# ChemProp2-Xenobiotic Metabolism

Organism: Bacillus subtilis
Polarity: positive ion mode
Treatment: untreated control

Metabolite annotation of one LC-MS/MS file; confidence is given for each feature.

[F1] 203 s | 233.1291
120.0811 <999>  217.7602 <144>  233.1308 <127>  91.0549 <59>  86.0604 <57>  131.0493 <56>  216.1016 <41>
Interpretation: Ion C13H17N2O2+, likely [M+H]+ of C13H16N2O2; structure open.
Annotated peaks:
86.0604 = C4H8NO+ (loss of C9H9NO)
91.0549 = C7H7+ (loss of C6H10N2O2)
120.0811 = C8H10N+ (loss of C5H7NO2)
131.0493 = C9H7O+ (loss of C4H10N2O)
216.1016 = C13H14NO2+ (loss of NH3)
233.1308 = C13H17N2O2+ (precursor)
Chance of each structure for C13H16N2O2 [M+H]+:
NC(Cc1ccccc1)C(=O)N1CCCC1=O (in silico), p=9%
3-benzyl-1,6-dimethylpiperazine-2,5-dione, CC1C(=O)NC(Cc2ccccc2)C(=O)N1C, p=4%
other, p=87%

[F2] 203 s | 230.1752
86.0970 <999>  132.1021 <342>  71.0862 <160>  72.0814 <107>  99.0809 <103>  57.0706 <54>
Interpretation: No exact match. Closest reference: Leu-C7:0, CCCCCCC(=O)NC(CC(C)C)C(=O)O ([M+H]+ 244.1907), shifted by -14.0157 (-CH2). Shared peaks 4, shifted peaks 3. That gives C12H23NO3 ([M+H]+). Likely change: one CH2 fewer (demethylated form or lower homolog).
Annotated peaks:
57.0706 = C4H9+ (loss of C8H15NO3)
71.0862 = C5H11+ (loss of C7H13NO3)
72.0814 = C4H10N+ (loss of C8H14O3)
86.0970 = C5H12N+ (loss of C7H12O3)
99.0809 = C6H11O+ (loss of C6H13NO2)
132.1021 = C6H14NO2+ (loss of C6H10O)

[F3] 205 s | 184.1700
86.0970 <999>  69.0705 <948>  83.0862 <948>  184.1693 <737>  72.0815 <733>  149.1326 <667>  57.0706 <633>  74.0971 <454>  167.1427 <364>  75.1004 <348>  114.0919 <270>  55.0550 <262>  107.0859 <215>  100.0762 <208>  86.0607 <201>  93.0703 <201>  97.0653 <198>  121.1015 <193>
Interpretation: Ion formula C11H22NO+; adduct and structure open.
Annotated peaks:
55.0550 = C4H7+ (loss of C7H15NO)
57.0706 = C4H9+ (loss of C7H13NO)
69.0705 = C5H9+ (loss of C6H13NO)
72.0815 = C4H10N+ (loss of C7H12O)
74.0971 = C4H12N+ (loss of C7H10O)
83.0862 = C6H11+ (loss of C5H11NO)
86.0607 = C4H8NO+ (loss of C7H14)
86.0970 = C5H12N+ (loss of C6H10O)
93.0703 = C7H9+ (loss of C4H13NO)
97.0653 = C6H9O+ (loss of C5H13N)
100.0762 = C5H10NO+ (loss of C6H12)
107.0859 = C8H11+ (loss of C3H11NO)
114.0919 = C6H12NO+ (loss of C5H10)
121.1015 = C9H13+ (loss of C2H9NO)
149.1326 = C11H17+ (loss of H2O + NH3)
167.1427 = C11H19O+ (loss of NH3)
184.1693 = C11H22NO+ (precursor)
Chance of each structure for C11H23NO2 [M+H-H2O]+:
3-hydroxyundecanamide, CCCCCCCCC(O)CC(N)=O, p=23%
other, p=77%

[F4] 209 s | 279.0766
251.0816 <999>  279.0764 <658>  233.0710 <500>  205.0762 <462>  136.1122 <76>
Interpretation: Ion C16H11N2O3+, likely [M+H]+ of C16H10N2O3; structure open.
Annotated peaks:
205.0762 = C14H9N2+ (loss of C2H2O3)
233.0710 = C15H9N2O+ (loss of CH2O2)
251.0816 = C15H11N2O2+ (loss of CO)
279.0764 = C16H11N2O3+ (precursor)
Chance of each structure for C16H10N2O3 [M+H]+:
1-(furan-3-yl)-9H-pyrido[3,4-b]indole-3-carboxylic acid, O=C(O)c1cc2c([nH]c3ccccc32)c(-c2ccoc2)n1, p=24%
Dehydroxymethylflazine, O=C(O)c1cc2c([nH]c3ccccc32)c(-c2ccco2)n1, p=23%
O=C(O)C(=O)c1c[nH]c2c1ccc1c3ccccc3[nH]c12, p=4%
11-oxo-5,10-dihydroindolo[3,2-b]quinoline-9-carboxylic acid, O=C(O)c1cccc2c1[nH]c1c(=O)c3ccccc3[nH]c12, p=3%
other, p=46%

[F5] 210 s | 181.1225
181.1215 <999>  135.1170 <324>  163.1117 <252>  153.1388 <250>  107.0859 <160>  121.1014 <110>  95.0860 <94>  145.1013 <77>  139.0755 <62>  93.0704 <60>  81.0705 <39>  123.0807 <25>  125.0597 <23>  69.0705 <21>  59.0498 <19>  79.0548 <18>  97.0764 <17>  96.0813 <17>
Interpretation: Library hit: Dihydroactinidiolide; C11H16O2; [M+H]+; CC1(C)CCCC2(C)OC(=O)C=C12.
Annotated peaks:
59.0498 = C3H7O+ (loss of C8H10O)
69.0705 = C5H9+ (loss of C6H8O2)
79.0548 = C6H7+ (loss of C5H10O2)
81.0705 = C6H9+ (loss of C5H8O2)
93.0704 = C7H9+ (loss of C4H8O2)
95.0860 = C7H11+ (loss of C4H6O2)
107.0859 = C8H11+ (loss of C3H6O2)
121.1014 = C9H13+ (loss of C2H4O2)
123.0807 = C8H11O+ (loss of C3H6O)
125.0597 = C7H9O2+ (loss of C4H8)
135.1170 = C10H15+ (loss of CH2O2)
139.0755 = C8H11O2+ (loss of C3H6)
145.1013 = C11H13+ (loss of 2 H2O)
163.1117 = C11H15O+ (loss of H2O)
181.1215 = C11H17O2+ (precursor)
